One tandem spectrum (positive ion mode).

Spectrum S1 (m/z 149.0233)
[149.0233,100] [precursor] [121.0284,26] [C7H5O2+] [104.0531,7] [125.9605,6]
Annotation: The ion is C8H5O3+. It comes off at 1.9 min. CE 30.

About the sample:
MS platform: Thermo Scientific Q Exactive Plus
